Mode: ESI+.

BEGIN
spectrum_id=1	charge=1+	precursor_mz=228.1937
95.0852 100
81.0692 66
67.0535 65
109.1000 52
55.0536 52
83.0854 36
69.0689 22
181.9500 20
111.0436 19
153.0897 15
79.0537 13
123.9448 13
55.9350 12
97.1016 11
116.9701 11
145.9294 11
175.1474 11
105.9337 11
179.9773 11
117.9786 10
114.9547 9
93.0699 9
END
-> The ion is C13H26NO2+. Estimated probability 0.99. Retention time: 460 s.
Peaks: 55.0536 = C4H7+; 67.0535 = C5H7+; 69.0689 = C5H9+; 79.0537 = C6H7+; 81.0692 = C6H9+; 83.0854 = C6H11+; 93.0699 = C7H9+; 95.0852 = C7H11+; 97.1016 = C7H13+; 109.1000 = C8H13+; 111.0436 = C6H7O2+; 175.1474 = C13H19+ (loss of 2 H2O + NH3)

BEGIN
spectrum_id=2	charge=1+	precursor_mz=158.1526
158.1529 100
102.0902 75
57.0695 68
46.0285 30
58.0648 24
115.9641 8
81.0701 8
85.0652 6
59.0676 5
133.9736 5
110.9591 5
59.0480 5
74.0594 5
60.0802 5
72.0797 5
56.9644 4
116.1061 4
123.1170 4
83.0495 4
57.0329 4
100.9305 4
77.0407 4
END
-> Likely formula C9H19NO ([M+H]+, ion C9H20NO+). Estimated probability 0.93. Retention time: 461 s.
Peaks: 46.0285 = CH4NO+; 57.0329 = C3H5O+; 57.0695 = C4H9+; 58.0648 = C3H8N+; 59.0480 = C3H7O+ (loss of C6H13N); 60.0802 = C3H10N+ (loss of C6H10O); 72.0797 = C4H10N+ (loss of C5H10O); 74.0594 = C3H8NO+ (loss of C6H12); 81.0701 = C6H9+ (loss of C3H11NO); 83.0495 = C5H7O+ (loss of C4H13N); 85.0652 = C5H9O+ (loss of C4H11N); 102.0902 = C5H12NO+ (loss of C4H8); 116.1061 = C6H14NO+ (loss of C3H6); 123.1170 = C9H15+ (loss of H2O + NH3); 158.1529 = precursor

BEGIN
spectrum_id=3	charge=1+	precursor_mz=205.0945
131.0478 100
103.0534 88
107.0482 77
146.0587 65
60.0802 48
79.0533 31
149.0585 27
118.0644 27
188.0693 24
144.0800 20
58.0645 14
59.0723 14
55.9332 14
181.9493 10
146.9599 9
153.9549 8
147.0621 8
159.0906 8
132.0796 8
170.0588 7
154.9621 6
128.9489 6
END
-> The ion is C11H13N2O2+. Estimated probability 0.99. Retention time: 137 s.
Peaks: 58.0645 = C3H8N+; 79.0533 = C6H7+; 103.0534 = C8H7+; 107.0482 = C7H7O+ (loss of C4H6N2O); 118.0644 = C8H8N+ (loss of C3H5NO2); 131.0478 = C9H7O+ (loss of C2H6N2O); 132.0796 = C9H10N+ (loss of C2H3NO2); 144.0800 = C10H10N+ (loss of CH3NO2); 146.0587 = C9H8NO+ (loss of C2H5NO); 149.0585 = C9H9O2+ (loss of C2H4N2); 159.0906 = C10H11N2+ (loss of CH2O2); 170.0588 = C11H8NO+ (loss of H2O + NH3); 188.0693 = C11H10NO2+ (loss of NH3)

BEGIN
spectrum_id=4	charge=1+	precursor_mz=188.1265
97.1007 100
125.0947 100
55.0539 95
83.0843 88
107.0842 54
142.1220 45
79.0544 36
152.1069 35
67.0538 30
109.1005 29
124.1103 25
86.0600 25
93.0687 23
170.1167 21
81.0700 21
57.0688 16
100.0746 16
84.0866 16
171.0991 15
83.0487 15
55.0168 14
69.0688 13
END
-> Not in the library, but it fragments like Azelaic acid (O=C(O)CCCCCCCC(=O)O) offset by -0.9840 = +HN -O. That gives C9H17NO3 ([M+H]+). Treat the relationship as a lead only. Retention time: 322 s.
Peaks: 55.0168 = C3H3O+; 55.0539 = C4H7+; 67.0538 = C5H7+; 69.0688 = C5H9+; 79.0544 = C6H7+; 81.0700 = C6H9+; 83.0487 = C5H7O+; 83.0843 = C6H11+; 86.0600 = C4H8NO+; 93.0687 = C7H9+ (loss of C2H9NO3); 97.1007 = C7H13+ (loss of C2H5NO3); 107.0842 = C8H11+ (loss of CH7NO3); 109.1005 = C8H13+ (loss of CH5NO3); 125.0947 = C8H13O+ (loss of CH5NO2); 142.1220 = C8H16NO+ (loss of CH2O2); 152.1069 = C9H14NO+ (loss of 2 H2O); 170.1167 = C9H16NO2+ (loss of H2O)

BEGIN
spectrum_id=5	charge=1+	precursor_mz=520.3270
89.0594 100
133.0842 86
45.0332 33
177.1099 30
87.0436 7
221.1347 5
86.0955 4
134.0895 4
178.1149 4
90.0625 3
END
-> [M+NH4]+ of C22H46O12: undecaethylene glycol, OCCOCCOCCOCCOCCOCCOCCOCCOCCOCCOCCO. Class: Organooxygen compounds. Estimated probability 0.92. Retention time: 337 s.
Peaks: 45.0332 = C2H5O+; 87.0436 = C4H7O2+; 89.0594 = C4H9O2+; 133.0842 = C6H13O3+
Candidates for C22H46O12 [M+NH4]+, with the chance of each: 92% undecaethylene glycol, OCCOCCOCCOCCOCCOCCOCCOCCOCCOCCOCCO; 8% none of these

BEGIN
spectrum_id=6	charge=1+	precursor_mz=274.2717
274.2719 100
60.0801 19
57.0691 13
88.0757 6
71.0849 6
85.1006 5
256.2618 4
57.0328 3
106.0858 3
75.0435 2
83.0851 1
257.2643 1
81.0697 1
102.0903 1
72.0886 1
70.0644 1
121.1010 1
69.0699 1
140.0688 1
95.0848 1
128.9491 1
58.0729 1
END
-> The ion is C16H36NO2+. Estimated probability 1.00. Retention time: 438 s.
Peaks: 57.0328 = C3H5O+; 57.0691 = C4H9+; 60.0801 = C3H10N+; 69.0699 = C5H9+; 70.0644 = C4H8N+; 71.0849 = C5H11+; 75.0435 = C3H7O2+; 81.0697 = C6H9+; 83.0851 = C6H11+; 85.1006 = C6H13+; 88.0757 = C4H10NO+; 95.0848 = C7H11+; 102.0903 = C5H12NO+; 106.0858 = C4H12NO2+; 121.1010 = C9H13+; 256.2618 = C16H34NO+ (loss of H2O); 274.2719 = precursor

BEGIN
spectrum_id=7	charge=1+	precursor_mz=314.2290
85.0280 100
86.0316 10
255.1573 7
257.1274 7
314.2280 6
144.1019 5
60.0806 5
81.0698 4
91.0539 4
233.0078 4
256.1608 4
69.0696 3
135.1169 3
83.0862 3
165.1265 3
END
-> [M+H]+ of CAR 10:1, C17H31NO4 (rule-based lipid annotation). Double-bond position and branching are not determined. Retention time: 403 s.
Peaks: 60.0806 = C3H10N+; 81.0698 = C6H9+; 85.0280 = C4H5O2+; 91.0539 = C7H7+; 144.1019 = C7H14NO2+; 255.1573 = C14H23O4+ (loss of C3H9N); 314.2280 = precursor

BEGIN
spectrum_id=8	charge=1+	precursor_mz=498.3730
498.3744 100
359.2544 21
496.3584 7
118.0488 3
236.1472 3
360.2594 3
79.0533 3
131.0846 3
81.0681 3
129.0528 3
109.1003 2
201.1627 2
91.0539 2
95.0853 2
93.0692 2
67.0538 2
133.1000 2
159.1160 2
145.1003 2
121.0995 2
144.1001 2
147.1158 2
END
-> lyso-DGTS or lyso-DGTA betaine lipid; LDGTS 18:2; C28H51NO6; [M+H]+. Retention time: 503 s.
Peaks: 67.0538 = C5H7+; 79.0533 = C6H7+; 91.0539 = C7H7+; 93.0692 = C7H9+; 95.0853 = C7H11+; 109.1003 = C8H13+; 118.0488 = C4H8NO3+; 121.0995 = C9H13+; 131.0846 = C10H11+; 133.1000 = C10H13+; 144.1001 = C7H14NO2+; 145.1003 = C11H13+; 147.1158 = C11H15+; 159.1160 = C12H15+; 201.1627 = C15H21+; 236.1472 = C10H22NO5+; 498.3744 = precursor

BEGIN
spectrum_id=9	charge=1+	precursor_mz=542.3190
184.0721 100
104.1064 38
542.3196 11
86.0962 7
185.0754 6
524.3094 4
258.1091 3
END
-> Lipid: LPC 20:5 (C28H48NO7P, [M+H]+). Retention time: 516 s.
Peaks: 86.0962 = C5H12N+; 104.1064 = C5H14NO+; 184.0721 = C5H15NO4P+; 524.3094 = C28H47NO6P+ (loss of H2O); 542.3196 = precursor

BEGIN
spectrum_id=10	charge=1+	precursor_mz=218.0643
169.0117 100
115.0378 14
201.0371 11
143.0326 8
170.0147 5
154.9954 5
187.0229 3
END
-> The ion is C8H12NO6+. Estimated probability 1.00. Retention time: 352 s.
Peaks: 115.0378 = C5H7O3+; 143.0326 = C6H7O4+ (loss of C2H5NO2); 169.0117 = C7H5O5+ (loss of CH7NO); 201.0371 = C8H9O6+ (loss of NH3)

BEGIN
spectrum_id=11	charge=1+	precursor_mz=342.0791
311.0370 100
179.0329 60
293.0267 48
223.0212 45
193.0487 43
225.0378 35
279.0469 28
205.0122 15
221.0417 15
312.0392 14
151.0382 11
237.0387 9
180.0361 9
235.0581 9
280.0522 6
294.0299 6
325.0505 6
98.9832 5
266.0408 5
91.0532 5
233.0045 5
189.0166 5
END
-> Likely formula C14H12O9 ([M+NH4]+, ion C14H16NO9+). Estimated probability 0.96. Retention time: 383 s.
Peaks: 91.0532 = C7H7+; 151.0382 = C8H7O3+; 179.0329 = C9H7O4+; 193.0487 = C10H9O4+; 223.0212 = C10H7O6+; 225.0378 = C10H9O6+; 235.0581 = C12H11O5+; 237.0387 = C11H9O6+; 279.0469 = C13H11O7+ (loss of CH5NO2); 293.0267 = C13H9O8+ (loss of CH7NO); 311.0370 = C13H11O9+ (loss of CH5N)

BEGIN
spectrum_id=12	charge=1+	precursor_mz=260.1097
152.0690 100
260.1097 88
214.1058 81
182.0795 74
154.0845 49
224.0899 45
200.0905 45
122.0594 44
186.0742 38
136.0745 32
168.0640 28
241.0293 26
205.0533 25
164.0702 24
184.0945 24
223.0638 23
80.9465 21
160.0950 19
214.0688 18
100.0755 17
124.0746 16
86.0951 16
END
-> Likely formula C11H17NO6 ([M+H]+, ion C11H18NO6+). Class: Carboxylic acids and derivatives. Estimated probability 0.93. Retention time: 86 s.
Peaks: 86.0951 = C5H12N+; 100.0755 = C5H10NO+; 122.0594 = C7H8NO+; 124.0746 = C7H10NO+; 136.0745 = C8H10NO+; 152.0690 = C8H10NO2+; 154.0845 = C8H12NO2+; 160.0950 = C7H14NO3+; 164.0702 = C9H10NO2+ (loss of C2H8O4); 168.0640 = C8H10NO3+ (loss of C3H8O3); 182.0795 = C9H12NO3+ (loss of C2H6O3); 186.0742 = C8H12NO4+ (loss of C3H6O2); 200.0905 = C9H14NO4+ (loss of C2H4O2); 214.0688 = C9H12NO5+ (loss of C2H6O); 214.1058 = C10H16NO4+ (loss of CH2O2); 224.0899 = C11H14NO4+ (loss of 2 H2O); 260.1097 = precursor

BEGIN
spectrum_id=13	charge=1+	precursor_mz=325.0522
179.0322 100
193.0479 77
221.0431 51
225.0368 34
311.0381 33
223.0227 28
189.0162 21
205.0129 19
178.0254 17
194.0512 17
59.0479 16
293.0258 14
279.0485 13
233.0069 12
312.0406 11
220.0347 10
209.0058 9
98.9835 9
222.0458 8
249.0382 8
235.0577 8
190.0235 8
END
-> Likely formula C14H12O9 ([M+H]+, ion C14H13O9+). Estimated probability 0.91. Retention time: 381 s.
Peaks: 59.0479 = C3H7O+; 178.0254 = C9H6O4+•; 179.0322 = C9H7O4+; 193.0479 = C10H9O4+; 209.0058 = C9H5O6+; 221.0431 = C11H9O5+; 223.0227 = C10H7O6+; 225.0368 = C10H9O6+; 235.0577 = C12H11O5+ (loss of C2H2O4); 249.0382 = C12H9O6+ (loss of C2H4O3); 279.0485 = C13H11O7+ (loss of CH2O2); 293.0258 = C13H9O8+ (loss of CH4O); 311.0381 = C13H11O9+ (loss of CH2)

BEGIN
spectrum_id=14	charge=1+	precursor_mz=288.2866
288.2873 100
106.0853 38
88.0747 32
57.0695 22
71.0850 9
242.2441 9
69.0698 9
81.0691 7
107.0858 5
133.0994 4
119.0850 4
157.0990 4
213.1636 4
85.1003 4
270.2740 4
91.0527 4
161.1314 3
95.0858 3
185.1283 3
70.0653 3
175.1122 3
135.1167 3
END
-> The ion is C17H38NO2+. Estimated probability 0.96. Retention time: 443 s.
Peaks: 57.0695 = C4H9+; 69.0698 = C5H9+; 71.0850 = C5H11+; 81.0691 = C6H9+; 85.1003 = C6H13+; 95.0858 = C7H11+; 135.1167 = C10H15+; 288.2873 = precursor

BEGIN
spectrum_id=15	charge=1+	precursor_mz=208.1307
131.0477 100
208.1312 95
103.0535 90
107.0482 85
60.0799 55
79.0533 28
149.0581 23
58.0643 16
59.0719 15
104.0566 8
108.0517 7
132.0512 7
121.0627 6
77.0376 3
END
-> The ion is C12H18NO2+. Estimated probability 1.00. Retention time: 107 s.
Peaks: 58.0643 = C3H8N+; 60.0799 = C3H10N+; 79.0533 = C6H7+; 103.0535 = C8H7+; 107.0482 = C7H7O+; 131.0477 = C9H7O+ (loss of C3H11NO); 149.0581 = C9H9O2+ (loss of C3H9N); 208.1312 = precursor

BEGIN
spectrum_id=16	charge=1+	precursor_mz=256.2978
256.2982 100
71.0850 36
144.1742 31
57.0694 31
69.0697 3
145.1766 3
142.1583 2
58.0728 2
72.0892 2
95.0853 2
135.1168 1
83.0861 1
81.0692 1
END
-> The ion is C17H38N+. Class: Organonitrogen compounds. Estimated probability 1.00. Retention time: 455 s.
Peaks: 57.0694 = C4H9+; 69.0697 = C5H9+; 71.0850 = C5H11+; 142.1583 = C9H20N+; 144.1742 = C9H22N+; 256.2982 = precursor

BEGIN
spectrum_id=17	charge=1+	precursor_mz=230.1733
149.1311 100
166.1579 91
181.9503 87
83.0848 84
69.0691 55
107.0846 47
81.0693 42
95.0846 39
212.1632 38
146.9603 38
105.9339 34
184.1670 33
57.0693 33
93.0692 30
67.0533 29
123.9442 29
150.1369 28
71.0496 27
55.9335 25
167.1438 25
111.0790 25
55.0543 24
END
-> The ion is C12H24NO3+. Estimated probability 1.00. Retention time: 406 s.
Peaks: 55.0543 = C4H7+; 57.0693 = C4H9+; 67.0533 = C5H7+; 69.0691 = C5H9+; 71.0496 = C4H7O+; 81.0693 = C6H9+; 83.0848 = C6H11+; 93.0692 = C7H9+; 95.0846 = C7H11+; 107.0846 = C8H11+; 111.0790 = C7H11O+; 149.1311 = C11H17+ (loss of CH7NO3); 166.1579 = C11H20N+ (loss of CH2O2 + H2O); 212.1632 = C12H22NO2+ (loss of H2O)

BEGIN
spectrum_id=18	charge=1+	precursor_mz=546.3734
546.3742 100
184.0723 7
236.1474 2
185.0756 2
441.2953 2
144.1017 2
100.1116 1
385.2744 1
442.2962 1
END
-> Level 3: LDGTS 22:6 | C32H51NO6 | [M+H]+. Double-bond position and branching are not determined. Retention time: 508 s.
Peaks: 100.1116 = C6H14N+; 144.1017 = C7H14NO2+; 236.1474 = C10H22NO5+; 441.2953 = C28H41O4+; 546.3742 = precursor

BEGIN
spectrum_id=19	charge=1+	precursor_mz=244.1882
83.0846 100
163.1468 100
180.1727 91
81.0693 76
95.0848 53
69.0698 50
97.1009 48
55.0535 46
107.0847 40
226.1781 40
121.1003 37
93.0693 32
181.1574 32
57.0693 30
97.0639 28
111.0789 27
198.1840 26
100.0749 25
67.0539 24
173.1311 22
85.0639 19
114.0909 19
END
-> Level 3: related to the [M+H]+ ion of Brassylic acid, O=C(O)CCCCCCCCCCCC(=O)O, with +HN -O (-0.9840 Da). Likely C13H25NO3, observed as [M+H]+. Likely change: O replaced by NH (such as acid to amide). The link is tentative. Retention time: 427 s.
Peaks: 55.0535 = C4H7+; 57.0693 = C4H9+; 67.0539 = C5H7+; 69.0698 = C5H9+; 81.0693 = C6H9+; 83.0846 = C6H11+; 85.0639 = C5H9O+; 93.0693 = C7H9+; 95.0848 = C7H11+; 97.0639 = C6H9O+; 97.1009 = C7H13+; 100.0749 = C5H10NO+; 107.0847 = C8H11+; 111.0789 = C7H11O+; 114.0909 = C6H12NO+; 121.1003 = C9H13+; 163.1468 = C12H19+ (loss of CH7NO3); 173.1311 = C13H17+ (loss of H9NO3); 180.1727 = C12H22N+ (loss of CH2O2 + H2O); 181.1574 = C12H21O+ (loss of CH5NO2); 198.1840 = C12H24NO+ (loss of CH2O2); 226.1781 = C13H24NO2+ (loss of H2O)

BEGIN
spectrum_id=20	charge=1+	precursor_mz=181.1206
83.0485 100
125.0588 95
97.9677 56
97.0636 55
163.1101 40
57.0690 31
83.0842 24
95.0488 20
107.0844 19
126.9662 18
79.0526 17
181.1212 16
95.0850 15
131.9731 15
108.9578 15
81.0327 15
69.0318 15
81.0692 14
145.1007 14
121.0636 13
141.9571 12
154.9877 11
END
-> The ion is C11H17O2+. Estimated probability 0.99. Retention time: 328 s.
Peaks: 57.0690 = C4H9+; 81.0327 = C5H5O+; 81.0692 = C6H9+; 83.0485 = C5H7O+ (loss of C6H10O); 83.0842 = C6H11+ (loss of C5H6O2); 95.0488 = C6H7O+ (loss of C5H10O); 95.0850 = C7H11+ (loss of C4H6O2); 97.0636 = C6H9O+ (loss of C5H8O); 107.0844 = C8H11+ (loss of C3H6O2); 121.0636 = C8H9O+ (loss of C3H8O); 125.0588 = C7H9O2+ (loss of C4H8); 145.1007 = C11H13+ (loss of 2 H2O); 163.1101 = C11H15O+ (loss of H2O); 181.1212 = precursor

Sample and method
The study covers: Taonia atomaria, Dictyota dichotoma, Dictyota spiralis, Padina pavonica
Acquired on: HR-LCMS q-Tof
Material: brown alga thallus
Data set: 4 seaweed surface and total metabolome Villefranche CMAPO project
